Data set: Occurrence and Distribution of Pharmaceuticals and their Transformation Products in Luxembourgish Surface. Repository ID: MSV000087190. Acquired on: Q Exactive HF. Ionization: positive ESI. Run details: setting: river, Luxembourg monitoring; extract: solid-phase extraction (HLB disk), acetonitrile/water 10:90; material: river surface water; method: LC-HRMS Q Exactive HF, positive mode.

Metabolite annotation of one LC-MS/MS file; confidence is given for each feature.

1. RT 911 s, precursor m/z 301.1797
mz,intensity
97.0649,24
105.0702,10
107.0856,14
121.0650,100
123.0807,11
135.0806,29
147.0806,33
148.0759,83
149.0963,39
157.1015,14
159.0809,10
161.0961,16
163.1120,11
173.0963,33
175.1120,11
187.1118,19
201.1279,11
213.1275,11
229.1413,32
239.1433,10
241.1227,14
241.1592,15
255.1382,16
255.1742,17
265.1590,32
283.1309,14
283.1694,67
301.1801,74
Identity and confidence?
The ion is C19H25O3+.
Peaks:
m/z 97.0649 C6H9O+
m/z 105.0702 C8H9+
m/z 107.0856 C8H11+
m/z 121.0650 C8H9O+
m/z 123.0807 C8H11O+
m/z 135.0806 C9H11O+
m/z 147.0806 C10H11O+
m/z 149.0963 C10H13O+
m/z 157.1015 C12H13+
m/z 159.0809 C11H11O+
m/z 161.0961 C11H13O+
m/z 163.1120 C11H15O+
m/z 173.0963 C12H13O+
m/z 175.1120 C12H15O+
m/z 187.1118 C13H15O+
m/z 201.1279 C14H17O+
m/z 213.1275 C15H17O+
m/z 239.1433 C17H19O+
m/z 241.1227 C16H17O2+
m/z 241.1592 C17H21O+
m/z 255.1382 C17H19O2+
m/z 255.1742 C18H23O+
m/z 265.1590 C19H21O+
m/z 283.1694 C19H23O2+
m/z 301.1801 precursor

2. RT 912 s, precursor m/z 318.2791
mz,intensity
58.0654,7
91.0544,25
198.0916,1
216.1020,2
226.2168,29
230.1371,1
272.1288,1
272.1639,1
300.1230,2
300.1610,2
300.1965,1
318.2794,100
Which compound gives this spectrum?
C21H36NO+; most likely C21H36NO as [M]+. No structure assigned. Likely class: Benzene and substituted derivatives.
Peaks:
m/z 58.0654 C3H8N+
m/z 91.0544 C7H7+
m/z 226.2168 C14H28NO+
m/z 318.2794 precursor
Ranked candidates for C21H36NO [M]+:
CC(=O)CCCCCCCCCC[N+](C)(C)Cc1ccccc1 (in silico), p=0.23
something else, p=0.77

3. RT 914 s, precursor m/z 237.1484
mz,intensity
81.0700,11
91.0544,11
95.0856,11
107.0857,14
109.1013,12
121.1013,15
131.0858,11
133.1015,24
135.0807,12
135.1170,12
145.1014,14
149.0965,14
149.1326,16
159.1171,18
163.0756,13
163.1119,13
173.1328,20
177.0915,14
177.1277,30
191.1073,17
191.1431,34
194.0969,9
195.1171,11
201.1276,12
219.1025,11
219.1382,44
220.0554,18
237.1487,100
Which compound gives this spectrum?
C14H21O3+; most likely C14H20O3 as [M+H]+. No structure assigned.
Peaks:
m/z 81.0700 C6H9+
m/z 91.0544 C7H7+
m/z 95.0856 C7H11+
m/z 107.0857 C8H11+
m/z 109.1013 C8H13+
m/z 121.1013 C9H13+
m/z 131.0858 C10H11+
m/z 133.1015 C10H13+
m/z 135.0807 C9H11O+
m/z 135.1170 C10H15+
m/z 145.1014 C11H13+
m/z 149.0965 C10H13O+
m/z 149.1326 C11H17+
m/z 159.1171 C12H15+
m/z 163.0756 C10H11O2+
m/z 163.1119 C11H15O+
m/z 173.1328 C13H17+
m/z 177.0915 C11H13O2+
m/z 177.1277 C12H17O+
m/z 191.1073 C12H15O2+
m/z 191.1431 C13H19O+
m/z 201.1276 C14H17O+
m/z 219.1382 C14H19O2+
m/z 237.1487 precursor
Ranked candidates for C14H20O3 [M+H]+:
CC(=O)C=C(C)C12OOC(C=C1C)CC2(C)C, p=0.17
foedanolide, CCCCC1C(=O)C(C)=C(C)C12CCC(=O)O2, p=0.04
something else, p=0.79

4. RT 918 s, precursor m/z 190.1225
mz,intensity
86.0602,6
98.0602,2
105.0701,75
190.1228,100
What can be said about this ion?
The ion is C12H16NO+.
Peaks:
m/z 86.0602 C4H8NO+
m/z 105.0701 C8H9+
m/z 190.1228 precursor

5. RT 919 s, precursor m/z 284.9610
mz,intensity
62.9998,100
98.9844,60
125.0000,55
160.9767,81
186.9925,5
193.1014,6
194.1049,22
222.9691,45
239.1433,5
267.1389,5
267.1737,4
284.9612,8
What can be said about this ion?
Putatively Tris(2-chloroethyl) phosphate (C6H12Cl3O4P, [M+H]+): O=P(OCCCl)(OCCCl)OCCCl

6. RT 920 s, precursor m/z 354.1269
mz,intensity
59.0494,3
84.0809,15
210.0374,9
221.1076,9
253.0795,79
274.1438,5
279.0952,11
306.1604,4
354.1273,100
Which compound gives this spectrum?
C19H20N3O2S+; most likely C19H19N3O2S as [M+H]+. No structure assigned.
Peaks:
m/z 59.0494 C3H7O+
m/z 84.0809 C5H10N+
m/z 210.0374 C13H8NS+
m/z 221.1076 C15H13N2+
m/z 253.0795 C15H13N2S+
m/z 279.0952 C17H15N2S+
m/z 306.1604 C19H20N3O+
m/z 354.1273 precursor
Ranked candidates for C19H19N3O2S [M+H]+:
O=C(O)CN1CCN(C2=Nc3ccccc3Sc3ccccc32)CC1 (in silico), p=0.20
something else, p=0.80

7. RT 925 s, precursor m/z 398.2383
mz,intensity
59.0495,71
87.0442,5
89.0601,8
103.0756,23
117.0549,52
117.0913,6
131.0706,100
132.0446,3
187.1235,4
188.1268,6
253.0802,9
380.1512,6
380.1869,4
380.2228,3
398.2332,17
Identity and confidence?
C17H36NO9+; most likely C17H32O9 as [M+NH4]+. No structure assigned. Likely class: Carboxylic acids and derivatives.
Peaks:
m/z 59.0495 C3H7O+
m/z 87.0442 C4H7O2+
m/z 89.0601 C4H9O2+
m/z 103.0756 C5H11O2+
m/z 117.0549 C5H9O3+
m/z 117.0913 C6H13O2+
m/z 131.0706 C6H11O3+

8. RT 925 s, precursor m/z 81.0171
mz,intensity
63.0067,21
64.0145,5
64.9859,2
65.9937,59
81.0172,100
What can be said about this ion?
Unknown.

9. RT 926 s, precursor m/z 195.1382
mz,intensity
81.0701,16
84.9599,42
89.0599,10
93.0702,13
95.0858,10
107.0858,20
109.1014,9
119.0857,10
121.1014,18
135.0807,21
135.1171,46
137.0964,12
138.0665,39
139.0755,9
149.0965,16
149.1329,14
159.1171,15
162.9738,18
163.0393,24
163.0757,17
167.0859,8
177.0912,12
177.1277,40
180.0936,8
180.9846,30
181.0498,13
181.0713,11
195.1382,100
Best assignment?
The ion is C12H19O2+.
Peaks:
m/z 81.0701 C6H9+
m/z 93.0702 C7H9+
m/z 95.0858 C7H11+
m/z 107.0858 C8H11+
m/z 109.1014 C8H13+
m/z 119.0857 C9H11+
m/z 121.1014 C9H13+
m/z 135.0807 C9H11O+
m/z 135.1171 C10H15+
m/z 137.0964 C9H13O+
m/z 139.0755 C8H11O2+
m/z 149.0965 C10H13O+
m/z 149.1329 C11H17+
m/z 159.1171 C12H15+
m/z 177.1277 C12H17O+
m/z 195.1382 precursor

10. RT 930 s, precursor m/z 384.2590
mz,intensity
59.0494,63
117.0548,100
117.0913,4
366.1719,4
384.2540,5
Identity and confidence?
C17H38NO8+; most likely C17H34O8 as [M+NH4]+. No structure assigned. Likely class: Carboxylic acids and derivatives.
Peaks:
m/z 59.0494 C3H7O+
m/z 117.0548 C5H9O3+

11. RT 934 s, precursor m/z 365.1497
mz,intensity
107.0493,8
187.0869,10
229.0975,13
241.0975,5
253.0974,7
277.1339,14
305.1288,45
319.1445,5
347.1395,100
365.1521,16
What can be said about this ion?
C21H21N2O4+; most likely C21H20N2O4 as [M+H]+. No structure assigned.
Peaks:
m/z 107.0493 C7H7O+
m/z 187.0869 C11H11N2O+
m/z 229.0975 C13H13N2O2+
m/z 241.0975 C14H13N2O2+
m/z 253.0974 C15H13N2O2+
m/z 277.1339 C18H17N2O+
m/z 305.1288 C19H17N2O2+
m/z 319.1445 C20H19N2O2+
m/z 347.1395 C21H19N2O3+
m/z 365.1521 precursor

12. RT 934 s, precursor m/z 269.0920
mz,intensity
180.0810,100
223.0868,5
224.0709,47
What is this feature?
Tentative composition C15H13N2O3+.
Peaks:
m/z 180.0810 C13H10N+
m/z 223.0868 C14H11N2O+
m/z 224.0709 C14H10NO2+

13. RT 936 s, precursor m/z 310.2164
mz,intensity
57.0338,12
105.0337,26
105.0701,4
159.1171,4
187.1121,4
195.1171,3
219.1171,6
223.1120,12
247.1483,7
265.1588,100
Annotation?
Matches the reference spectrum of Methadone. Formula C21H27NO, ion [M+H]+, structure CCC(=O)C(CC(C)N(C)C)(c1ccccc1)c1ccccc1. A positional isomer or stereoisomer could give the same spectrum.
Peaks:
m/z 57.0338 C3H5O+
m/z 105.0337 C7H5O+
m/z 105.0701 C8H9+
m/z 159.1171 C12H15+
m/z 187.1121 C13H15O+
m/z 195.1171 C15H15+
m/z 223.1120 C16H15O+ (piece *C(C(=O)CC)(c1ccccc1)c1ccccc1)
m/z 247.1483 C19H19+
m/z 265.1588 C19H21O+

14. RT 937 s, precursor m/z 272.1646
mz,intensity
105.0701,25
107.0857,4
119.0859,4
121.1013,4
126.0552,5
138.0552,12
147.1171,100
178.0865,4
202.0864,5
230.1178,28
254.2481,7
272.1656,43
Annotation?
The ion is C17H22NO2+.
Peaks:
m/z 105.0701 C8H9+
m/z 119.0859 C9H11+
m/z 121.1013 C9H13+
m/z 126.0552 C6H8NO2+
m/z 138.0552 C7H8NO2+
m/z 147.1171 C11H15+
m/z 178.0865 C10H12NO2+
m/z 202.0864 C12H12NO2+
m/z 230.1178 C14H16NO2+
m/z 272.1656 precursor

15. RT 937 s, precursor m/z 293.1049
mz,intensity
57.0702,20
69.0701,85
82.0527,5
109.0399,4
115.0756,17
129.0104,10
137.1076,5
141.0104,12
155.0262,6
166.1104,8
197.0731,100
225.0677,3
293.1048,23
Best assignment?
[M+H]+, C15H17ClN2O2, CC(C)(C)C(=O)C(Oc1ccc(Cl)cc1)n1ccnc1, Climbazole [level 2].
Peaks:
m/z 57.0702 C4H9+ (piece *C(C)(C)C)
m/z 69.0701 C5H9+
m/z 109.0399 C5H5N2O+
m/z 115.0756 C6H11O2+
m/z 129.0104 C6H6ClO+ (piece *Oc1ccc(Cl)cc1)
m/z 137.1076 C8H13N2+
m/z 141.0104 C7H6ClO+
m/z 155.0262 C8H8ClO+
m/z 197.0731 C11H14ClO+
m/z 225.0677 C12H14ClO2+ (piece *C(Oc1ccc(Cl)cc1)C(=O)C(C)(C)C)
m/z 293.1048 precursor

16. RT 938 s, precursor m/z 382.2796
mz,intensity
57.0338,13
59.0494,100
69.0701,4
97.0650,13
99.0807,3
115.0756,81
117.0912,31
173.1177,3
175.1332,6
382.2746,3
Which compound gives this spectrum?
C18H40NO7+; most likely C18H36O7 as [M+NH4]+. No structure assigned.
Peaks:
m/z 57.0338 C3H5O+
m/z 59.0494 C3H7O+
m/z 69.0701 C5H9+
m/z 97.0650 C6H9O+
m/z 115.0756 C6H11O2+
m/z 117.0912 C6H13O2+
m/z 175.1332 C9H19O3+

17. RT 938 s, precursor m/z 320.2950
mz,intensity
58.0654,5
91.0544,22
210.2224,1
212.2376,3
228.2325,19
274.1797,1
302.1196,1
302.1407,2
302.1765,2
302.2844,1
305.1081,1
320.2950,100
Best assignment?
C21H38NO+; most likely C21H38NO as [M]+. No structure assigned.
Peaks:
m/z 58.0654 C3H8N+
m/z 91.0544 C7H7+
m/z 212.2376 C14H30N+
m/z 228.2325 C14H30NO+
m/z 320.2950 precursor
Ranked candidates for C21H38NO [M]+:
benzyl-(12-hydroxydodecyl)-dimethylazanium, C[N+](C)(CCCCCCCCCCCCO)Cc1ccccc1, p=0.48
benzyl-(2-hydroxydodecyl)-dimethylazanium, CCCCCCCCCCC(O)C[N+](C)(C)Cc1ccccc1, p=0.12
benzyl-(11-hydroxydodecyl)-dimethylazanium, CC(O)CCCCCCCCCC[N+](C)(C)Cc1ccccc1, p=0.10
something else, p=0.30

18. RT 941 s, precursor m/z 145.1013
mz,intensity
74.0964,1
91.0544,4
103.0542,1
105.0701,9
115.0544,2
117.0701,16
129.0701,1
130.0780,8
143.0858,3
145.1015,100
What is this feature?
The ion is C11H13+.
Peaks:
m/z 91.0544 C7H7+
m/z 105.0701 C8H9+
m/z 115.0544 C9H7+
m/z 117.0701 C9H9+
m/z 129.0701 C10H9+
m/z 130.0780 C10H10+•
m/z 145.1015 precursor

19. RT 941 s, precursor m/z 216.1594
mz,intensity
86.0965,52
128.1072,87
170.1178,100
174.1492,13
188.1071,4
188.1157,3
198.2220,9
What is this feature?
[M+H]+ of C11H21NO3: Ethyl 3-(N-butylacetamido)propionate, CCCCN(CCC(=O)OCC)C(C)=O.
Peaks:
m/z 86.0965 C5H12N+
m/z 128.1072 C7H14NO+ (piece *CN(CCCC)C(C)=O)
m/z 170.1178 C9H16NO2+
m/z 174.1492 C9H20NO2+
Ranked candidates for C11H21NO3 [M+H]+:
Ethyl 3-(N-butylacetamido)propionate, CCCCN(CCC(=O)OCC)C(C)=O, p=0.94
something else, p=0.06

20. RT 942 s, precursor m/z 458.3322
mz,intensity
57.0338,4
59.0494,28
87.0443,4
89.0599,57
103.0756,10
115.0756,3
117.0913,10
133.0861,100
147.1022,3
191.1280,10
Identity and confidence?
C21H48NO9+; most likely C21H44O9 as [M+NH4]+. No structure assigned.
Peaks:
m/z 57.0338 C3H5O+
m/z 59.0494 C3H7O+
m/z 89.0599 C4H9O2+
m/z 103.0756 C5H11O2+
m/z 117.0913 C6H13O2+
m/z 133.0861 C6H13O3+
m/z 191.1280 C9H19O4+
Ranked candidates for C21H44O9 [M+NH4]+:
CC(CO)OCC(C)OCC(C)OCC(C)OCC(C)OCCOCCOCCO (in silico), p=0.09
CC(O)COC(C)COC(C)COC(C)COC(C)COCCOCCOCCO (in silico), p=0.04
something else, p=0.87

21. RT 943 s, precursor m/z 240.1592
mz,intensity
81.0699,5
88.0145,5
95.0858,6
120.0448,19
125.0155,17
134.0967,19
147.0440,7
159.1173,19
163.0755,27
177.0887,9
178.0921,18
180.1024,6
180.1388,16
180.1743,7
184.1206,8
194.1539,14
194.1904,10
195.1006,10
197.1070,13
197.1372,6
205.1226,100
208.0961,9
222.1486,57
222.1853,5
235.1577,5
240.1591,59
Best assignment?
The ion is C13H22NO3+.
Peaks:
m/z 81.0699 C6H9+
m/z 95.0858 C7H11+
m/z 120.0448 C7H6NO+
m/z 134.0967 C9H12N+
m/z 159.1173 C12H15+
m/z 163.0755 C10H11O2+
m/z 180.1024 C10H14NO2+
m/z 180.1388 C11H18NO+
m/z 194.1539 C12H20NO+
m/z 205.1226 C13H17O2+
m/z 222.1486 C13H20NO2+
m/z 240.1591 precursor
Ranked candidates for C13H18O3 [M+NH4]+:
2-Hydroxyibuprofen, CC(C(=O)O)c1ccc(CC(C)(C)O)cc1, p=0.14
something else, p=0.86

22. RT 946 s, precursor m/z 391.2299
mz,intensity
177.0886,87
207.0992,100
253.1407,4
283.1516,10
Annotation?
Level 2: Hexa(methoxymethyl)melamine | C15H30N6O6 | [M+H]+ | n1c(N(COC)COC)nc(N(COC)COC)nc1N(COC)COC Stereochemistry is not determined.
Peaks:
m/z 177.0886 C7H9N6+
m/z 207.0992 C8H11N6O+
m/z 253.1407 C9H21N2O6+
